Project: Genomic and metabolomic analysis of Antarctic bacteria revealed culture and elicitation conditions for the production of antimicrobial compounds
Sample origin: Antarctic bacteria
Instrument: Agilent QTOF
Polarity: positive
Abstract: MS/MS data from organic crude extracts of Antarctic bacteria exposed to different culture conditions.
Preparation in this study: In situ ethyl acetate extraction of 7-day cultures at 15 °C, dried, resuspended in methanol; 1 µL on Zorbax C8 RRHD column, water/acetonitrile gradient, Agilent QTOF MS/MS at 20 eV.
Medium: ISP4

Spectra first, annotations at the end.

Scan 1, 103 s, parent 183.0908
strong (>30%): 50.013 51.023 [C4H3+ (C8H8N2 lost)] 63.022 [C5H3+ (C7H8N2 lost)] 65.039 [C5H5+ (C7H6N2 lost)] 77.037 [C6H5+ (C6H6N2 lost)] 101.039 [C8H5+ (C4H6N2 lost)] 113.036 127.051 139.055 140.046
medium (5-30%): 53.038 [C4H5+ (C8H6N2 lost)] 55.028 [C2H3N2+ (C10H8 lost)] 62.016 75.024 78.040 79.039 80.050 [C5H6N+ (C7H5N lost)] 86.015 87.022 89.036 91.889 98.015 102.044 103.044 115.052 117.057 128.044 166.062
Scan 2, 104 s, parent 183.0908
strong (>30%): 51.024 [C4H3+ (C8H8N2 lost)] 63.022 [C5H3+ (C7H8N2 lost)] 65.037 [C5H5+ (C7H6N2 lost)] 75.021 77.039 [C6H5+ (C6H6N2 lost)] 78.043 80.048 [C5H6N+ (C7H5N lost)] 86.015 87.023 89.039 [C7H5+ (C5H6N2 lost)] 113.037 [C9H5+ (C3H6N2 lost)] 114.031 127.055 [C10H7+ (C2H4N2 lost)] 128.046
medium (5-30%): 52.031 53.037 [C4H5+ (C8H6N2 lost)] 54.020 62.016 64.036 101.039 [C8H5+ (C4H6N2 lost)] 102.035 [C7H4N+ (C5H7N lost)] 104.054 115.053 [C9H7+ (C3H4N2 lost)] 126.043 139.053 [C11H7+ (CH4N2 lost)] 140.047 152.045 153.053
Scan 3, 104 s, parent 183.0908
strong (>30%): 51.023 [C4H3+ (C8H8N2 lost)] 53.038 [C4H5+ (C8H6N2 lost)] 63.023 [C5H3+ (C7H8N2 lost)]
medium (5-30%): 52.031 65.036 66.033 [C4H4N+ (C8H7N lost)] 66.044 75.021 77.037 [C6H5+ (C6H6N2 lost)] 78.040 80.048 [C5H6N+ (C7H5N lost)] 81.055 87.023 88.030 89.038 [C7H5+ (C5H6N2 lost)] 90.037 90.046 101.036 102.041 104.047 113.036 115.053 [C9H7+ (C3H4N2 lost)] 126.044 127.050 128.056 139.052 [C11H7+ (CH4N2 lost)] 140.050 [C10H6N+ (C2H5N lost)] 140.113
Scan 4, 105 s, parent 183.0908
strong (>30%): 51.022 [C4H3+ (C8H8N2 lost)] 53.039 [C4H5+ (C8H6N2 lost)] 63.021 [C5H3+ (C7H8N2 lost)] 75.022 77.038 [C6H5+ (C6H6N2 lost)] 78.045 80.050 [C5H6N+ (C7H5N lost)] 87.021 89.037 [C7H5+ (C5H6N2 lost)] 154.064 [C11H8N+ (CH3N lost)]
medium (5-30%): 50.013 52.018 [C3H2N+ (C9H9N lost)] 54.034 [C3H4N+ (C9H7N lost)] 64.017 [C4H2N+ (C8H9N lost)] 64.025 65.026 65.039 [C5H5+ (C7H6N2 lost)] 76.021 81.046 [C4H5N2+ (C8H6 lost)] 90.030 102.039 113.036 115.054 [C9H7+ (C3H4N2 lost)] 138.042 139.056 140.048 [C10H6N+ (C2H5N lost)] 152.048 [C11H6N+ (CH5N lost)] 181.072
Scan 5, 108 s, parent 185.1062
strong (>30%): 51.023 [C4H3+ (C8H10N2 lost)] 53.038 [C4H5+ (C8H8N2 lost)] 63.023 [C5H3+ (C7H10N2 lost)] 65.038 [C5H5+ (C7H8N2 lost)] 66.046 80.050 [C5H6N+ (C7H7N lost)] 81.056 89.036 139.052
medium (5-30%): 50.014 52.025 54.031 54.044 75.019 77.039 [C6H5+ (C6H8N2 lost)] 78.032 [C5H4N+ (C7H9N lost)] 88.034 92.045 93.056 100.029 102.043 107.059 [C6H7N2+ (C6H6 lost)] 113.036 114.042 115.052 [C9H7+ (C3H6N2 lost)] 116.049 [C8H6N+ (C4H7N lost)] 128.050 [C9H6N+ (C3H7N lost)] 140.050 [C10H6N+ (C2H7N lost)]
Scan 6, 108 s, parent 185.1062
strong (>30%): 51.023 [C4H3+ (C8H10N2 lost)] 53.038 [C4H5+ (C8H8N2 lost)] 65.037 [C5H5+ (C7H8N2 lost)] 66.046 80.048 [C5H6N+ (C7H7N lost)]
medium (5-30%): 50.013 53.028 54.034 [C3H4N+ (C9H9N lost)] 63.022 [C5H3+ (C7H10N2 lost)] 64.031 67.042 75.024 76.031 77.037 [C6H5+ (C6H8N2 lost)] 78.036 81.055 86.014 88.017 89.038 [C7H5+ (C5H8N2 lost)] 91.057 92.050 [C6H6N+ (C6H7N lost)] 107.060 [C6H7N2+ (C6H6 lost)] 111.020 113.037 114.032 115.053 [C9H7+ (C3H6N2 lost)] 139.053 [C11H7+ (CH6N2 lost)] 140.048 [C10H6N+ (C2H7N lost)]
Scan 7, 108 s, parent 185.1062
strong (>30%): 53.039 [C4H5+ (C8H8N2 lost)] 65.039 [C5H5+ (C7H8N2 lost)] 66.046 80.049 [C5H6N+ (C7H7N lost)] 107.059 [C6H7N2+ (C6H6 lost)]
medium (5-30%): 50.017 51.022 [C4H3+ (C8H10N2 lost)] 52.017 [C3H2N+ (C9H11N lost)] 54.037 62.012 63.022 [C5H3+ (C7H10N2 lost)] 64.026 67.040 74.012 75.021 77.036 78.034 [C5H4N+ (C7H9N lost)] 81.056 87.021 89.032 91.056 92.046 93.054 114.041 115.052 [C9H7+ (C3H6N2 lost)] 116.056 139.054 [C11H7+ (CH6N2 lost)] 140.050 [C10H6N+ (C2H7N lost)]
Scan 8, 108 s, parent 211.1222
strong (>30%): 51.022 [C4H3+ (C10H12N2 lost)] 66.045 77.038 [C6H5+ (C8H10N2 lost)] 91.055 [C7H7+ (C7H8N2 lost)] 139.053 [C11H7+ (C3H8N2 lost)] 167.071
medium (5-30%): 50.014 53.038 [C4H5+ (C10H10N2 lost)] 63.020 65.037 76.030 88.030 89.036 90.043 92.057 93.061 104.053 113.036 115.055 [C9H7+ (C5H8N2 lost)] 116.049 [C8H6N+ (C6H9N lost)] 117.058 126.046 128.057 140.049 [C10H6N+ (C4H9N lost)] 141.071 [C11H9+ (C3H6N2 lost)] 143.050 166.064 [C12H8N+ (C2H7N lost)] 168.079 [C12H10N+ (C2H5N lost)]
Scan 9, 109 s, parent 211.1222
strong (>30%): 51.021 [C4H3+ (C10H12N2 lost)] 65.037 [C5H5+ (C9H10N2 lost)] 77.037 [C6H5+ (C8H10N2 lost)] 78.045 91.052 [C7H7+ (C7H8N2 lost)] 115.055 [C9H7+ (C5H8N2 lost)] 139.053 [C11H7+ (C3H8N2 lost)] 167.072
medium (5-30%): 54.040 64.032 66.043 74.017 76.029 79.052 89.035 90.043 92.053 101.038 [C8H5+ (C6H10N2 lost)] 102.043 113.039 [C9H5+ (C5H10N2 lost)] 117.054 128.062 129.062 140.047 141.050 164.042 166.064 [C12H8N+ (C2H7N lost)] 169.078
Scan 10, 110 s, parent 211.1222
strong (>30%): 51.023 [C4H3+ (C10H12N2 lost)] 66.045 77.038 [C6H5+ (C8H10N2 lost)] 91.052 115.053 [C9H7+ (C5H8N2 lost)] 128.062 139.055 [C11H7+ (C3H8N2 lost)] 166.062 167.071
medium (5-30%): 63.023 [C5H3+ (C9H12N2 lost)] 65.038 [C5H5+ (C9H10N2 lost)] 76.028 78.045 89.037 [C7H5+ (C7H10N2 lost)] 90.040 92.057 100.017 101.037 [C8H5+ (C6H10N2 lost)] 102.045 104.048 [C7H6N+ (C7H9N lost)] 116.052 118.065 [C8H8N+ (C6H7N lost)] 129.064 140.052 152.040 154.068 168.074 179.060
Scan 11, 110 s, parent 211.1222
strong (>30%): 51.023 [C4H3+ (C10H12N2 lost)] 77.038 [C6H5+ (C8H10N2 lost)] 91.054 [C7H7+ (C7H8N2 lost)] 113.036 139.054 [C11H7+ (C3H8N2 lost)] 140.048 [C10H6N+ (C4H9N lost)] 166.063 [C12H8N+ (C2H7N lost)] 167.071
medium (5-30%): 52.028 53.037 65.037 66.047 75.023 78.040 89.039 [C7H5+ (C7H10N2 lost)] 90.046 91.040 93.054 103.051 115.052 116.045 117.059 118.063 [C8H8N+ (C6H7N lost)] 127.049 128.061 142.070 154.063 [C11H8N+ (C3H7N lost)] 168.075
Scan 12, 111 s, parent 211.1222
strong (>30%): 51.023 [C4H3+ (C10H12N2 lost)] 65.038 [C5H5+ (C9H10N2 lost)] 75.019 77.038 [C6H5+ (C8H10N2 lost)] 91.053 [C7H7+ (C7H8N2 lost)] 139.052 [C11H7+ (C3H8N2 lost)] 166.061 167.071
medium (5-30%): 52.025 62.011 63.022 [C5H3+ (C9H12N2 lost)] 66.045 78.035 [C5H4N+ (C9H11N lost)] 89.036 90.043 93.056 102.036 107.059 [C6H7N2+ (C8H8 lost)] 114.038 115.053 [C9H7+ (C5H8N2 lost)] 116.046 117.056 118.065 [C8H8N+ (C6H7N lost)] 126.044 127.051 128.055 140.053 168.076
Scan 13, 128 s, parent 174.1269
strong (>30%): 51.023 [C4H3+ (C8H13N lost)] 65.038 [C5H5+ (C7H11N lost)] 77.038 [C6H5+ (C6H11N lost)] 89.038 [C7H5+ (C5H11N lost)] 115.053 [C9H7+ (C3H9N lost)]
medium (5-30%): 52.024 54.041 62.016 63.022 [C5H3+ (C7H13N lost)] 66.044 74.014 75.022 76.031 78.040 90.043 91.054 [C7H7+ (C5H9N lost)] 92.055 102.045 103.051 127.053 131.070 140.050 142.064
Scan 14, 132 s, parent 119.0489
strong (>30%): 50.014 63.022 [C5H3+ (C3H4O lost)]
medium (5-30%): 51.021 [C4H3+ (C4H4O lost)] 61.006 62.014 74.012
Scan 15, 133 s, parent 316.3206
strong (>30%): 57.070 [C4H9+]
medium (5-30%): 55.053 [C4H7+] 61.009 70.064 74.058 81.067 82.064
weak (<5%): 55.017 [C3H3O+]
Scan 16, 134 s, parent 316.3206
strong (>30%): 57.070 [C4H9+]
medium (5-30%): 54.040 55.040 56.048 [C3H6N+] 58.062 58.073 69.053 70.063 [C4H8N+] 71.068 79.054 [C6H7+]
Scan 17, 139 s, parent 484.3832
strong (>30%): 57.069 [C4H9+]
medium (5-30%): 55.054 [C4H7+] 58.071 71.085 [C5H11+] 89.059 [C4H9O2+]
Scan 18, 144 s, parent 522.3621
strong (>30%): 57.033 [C3H5O+] 69.070 [C5H9+] 71.048 [C4H7O+] 85.029 [C4H5O2+] 97.064 [C6H9O+]
medium (5-30%): 55.017 [C3H3O+] 55.054 [C4H7+] 57.069 [C4H9+] 67.052 [C5H7+] 70.072 75.042 [C3H7O2+] 79.054 [C6H7+] 81.069 [C6H9+] 83.047 [C5H7O+] 83.085 [C6H11+] 93.069 [C7H9+] 95.086 [C7H11+] 107.082 111.080 [C7H11O+] 131.074 135.114
weak (<5%): 73.064 [C4H9O+] 87.041 106.068 273.842
Scan 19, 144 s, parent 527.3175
strong (>30%): 57.070 [C4H9+]
medium (5-30%): 58.074 71.054 71.064 75.060 83.045 [C3H8NaO+] 89.077 170.080
weak (<5%): 288.110
Scan 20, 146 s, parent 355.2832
strong (>30%): 55.054 [C4H7+] 57.034 [C3H5O+] 57.069 [C4H9+] 67.054 [C5H7+]
medium (5-30%): 56.056 61.010 69.068 [C5H9+] 77.041 79.055 [C6H7+] 81.068 [C6H9+] 87.044 [C4H7O2+] 91.052 93.068 [C7H9+] 95.083 96.088 102.036 158.087
Scan 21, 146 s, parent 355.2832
strong (>30%): 55.053 [C4H7+] 57.033 [C3H5O+] 57.069 [C4H9+] 67.054 [C5H7+]
medium (5-30%): 61.009 67.014 69.068 [C5H9+] 70.063 72.042 77.037 [C6H5+] 79.054 [C6H7+] 81.070 [C6H9+] 87.041 93.070 [C7H9+]
weak (<5%): 316.146
Scan 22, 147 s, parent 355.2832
strong (>30%): 55.054 [C4H7+] 57.070 [C4H9+] 67.053 [C5H7+]
medium (5-30%): 53.039 [C4H5+] 57.032 [C3H5O+] 58.034 59.051 61.009 66.045 68.055 69.068 71.053 71.083 72.042 79.056 81.069 [C6H9+] 85.067 87.044 [C4H7O2+] 91.056 [C7H7+] 93.068 95.089 128.056 158.094 196.081

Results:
1 (183.0908): C12H11N2+; most likely C12H10N2 as [M+H]+. No structure assigned.
Possible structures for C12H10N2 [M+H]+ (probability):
  5,10-dihydrophenazine, c1ccc2c(c1)Nc1ccccc1N2: 0.22
  none of these: 0.78
2 (183.0908): C12H11N2+; most likely C12H10N2 as [M+H]+. No structure assigned.
Possible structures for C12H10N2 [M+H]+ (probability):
  5,10-dihydrophenazine, c1ccc2c(c1)Nc1ccccc1N2: 0.15
  9H-carbazol-3-amine, Nc1ccc2[nH]c3ccccc3c2c1: 0.03
  none of these: 0.82
3 (183.0908): C12H11N2+; most likely C12H10N2 as [M+H]+. No structure assigned.
Possible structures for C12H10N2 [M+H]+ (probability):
  5,10-dihydrophenazine, c1ccc2c(c1)Nc1ccccc1N2: 0.07
  9H-carbazol-3-amine, Nc1ccc2[nH]c3ccccc3c2c1: 0.05
  none of these: 0.88
4 (183.0908): C12H11N2+; most likely C12H10N2 as [M+H]+. No structure assigned.
Possible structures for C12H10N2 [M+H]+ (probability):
  5,10-dihydrophenazine, c1ccc2c(c1)Nc1ccccc1N2: 0.07
  9H-carbazol-3-amine, Nc1ccc2[nH]c3ccccc3c2c1: 0.05
  none of these: 0.88
5 (185.1062): C12H13N2+; most likely C12H12N2 as [M+H]+. No structure assigned.
6 (185.1062): C12H13N2+; most likely C12H12N2 as [M+H]+. No structure assigned.
7 (185.1062): C12H13N2+; most likely C12H12N2 as [M+H]+. No structure assigned.
8 (211.1222): C14H15N2+; most likely C14H14N2 as [M+H]+. No structure assigned.
Possible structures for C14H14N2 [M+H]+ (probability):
  N,N-diphenylaziridin-1-amine, c1ccc(N(c2ccccc2)N2CC2)cc1: 0.07
  2-ethenyl-1,1-diphenylhydrazine, C=CNN(c1ccccc1)c1ccccc1: 0.05
  none of these: 0.88
9 (211.1222): C14H15N2+; most likely C14H14N2 as [M+H]+. No structure assigned.
Possible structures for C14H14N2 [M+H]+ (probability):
  N,N-diphenylaziridin-1-amine, c1ccc(N(c2ccccc2)N2CC2)cc1: 0.07
  2-ethenyl-1,1-diphenylhydrazine, C=CNN(c1ccccc1)c1ccccc1: 0.05
  none of these: 0.88
10 (211.1222): C14H15N2+; most likely C14H14N2 as [M+H]+. No structure assigned.
Possible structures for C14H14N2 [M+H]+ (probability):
  N,N-diphenylaziridin-1-amine, c1ccc(N(c2ccccc2)N2CC2)cc1: 0.07
  2-ethenyl-1,1-diphenylhydrazine, C=CNN(c1ccccc1)c1ccccc1: 0.05
  none of these: 0.88
11 (211.1222): C14H15N2+; most likely C14H14N2 as [M+H]+. No structure assigned.
Possible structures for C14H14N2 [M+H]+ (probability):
  N,N-diphenylaziridin-1-amine, c1ccc(N(c2ccccc2)N2CC2)cc1: 0.07
  2-ethenyl-1,1-diphenylhydrazine, C=CNN(c1ccccc1)c1ccccc1: 0.05
  none of these: 0.88
12 (211.1222): C14H15N2+; most likely C14H14N2 as [M+H]+. No structure assigned.
Possible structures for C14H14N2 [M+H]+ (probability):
  N,N-diphenylaziridin-1-amine, c1ccc(N(c2ccccc2)N2CC2)cc1: 0.07
  2-ethenyl-1,1-diphenylhydrazine, C=CNN(c1ccccc1)c1ccccc1: 0.05
  none of these: 0.88
13 (174.1269): Ion formula C12H16N+; adduct and structure open.
14 (119.0489): Ion formula C8H7O+; adduct and structure open.
15 (316.3206): Ion formula C19H42NO2+; adduct and structure open.
Possible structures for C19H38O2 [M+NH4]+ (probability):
  pristanate, CC(C)CCCC(C)CCCC(C)CCCC(C)C(=O)O: 0.17
  FA 19:0, CCCCCCCCCCCCCCCCCCC(=O)O: 0.04
  none of these: 0.79
16 (316.3206): Ion formula C19H42NO2+; adduct and structure open.
Possible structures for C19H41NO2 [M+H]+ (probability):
  2-[2-hydroxyethyl(pentadecyl)amino]ethanol, CCCCCCCCCCCCCCCN(CCO)CCO: 0.26
  none of these: 0.74
17 (484.3832): C24H54NO8+; most likely C24H50O8 as [M+NH4]+. No structure assigned. Class: Organooxygen compounds.
Possible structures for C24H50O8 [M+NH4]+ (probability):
  CCCCCCCCCCOCCOCCOCCOCCOCCOCCOCCO: 0.50
  CC(C)CCCCCCCOCCOCCOCCOCCOCCOCCOCCO: 0.05
  CCCCCCCCOCCOCCOCCOCCOCCOCCOCCOCC: 0.04
  none of these: 0.41
18 (522.3621): C26H52NO9+; most likely C26H48O9 as [M+NH4]+. No structure assigned. Class: Fatty Acyls.
Possible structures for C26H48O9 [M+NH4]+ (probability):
  Rha-C10-C10, CCCCCCCC(CC(=O)O)OC(=O)CC(CCCCCCC)OC1OC(C)C(O)C(O)C1O: 0.30
  none of these: 0.70
19 (527.3175): C26H48NaO9+; most likely C26H48O9 as [M+Na]+. No structure assigned. Another ion of the same compound would help confirm this.
20 (355.2832): Ion formula C21H39O4+; adduct and structure open.
21 (355.2832): Ion formula C21H39O4+; adduct and structure open.
22 (355.2832): Ion formula C21H39O4+; adduct and structure open.
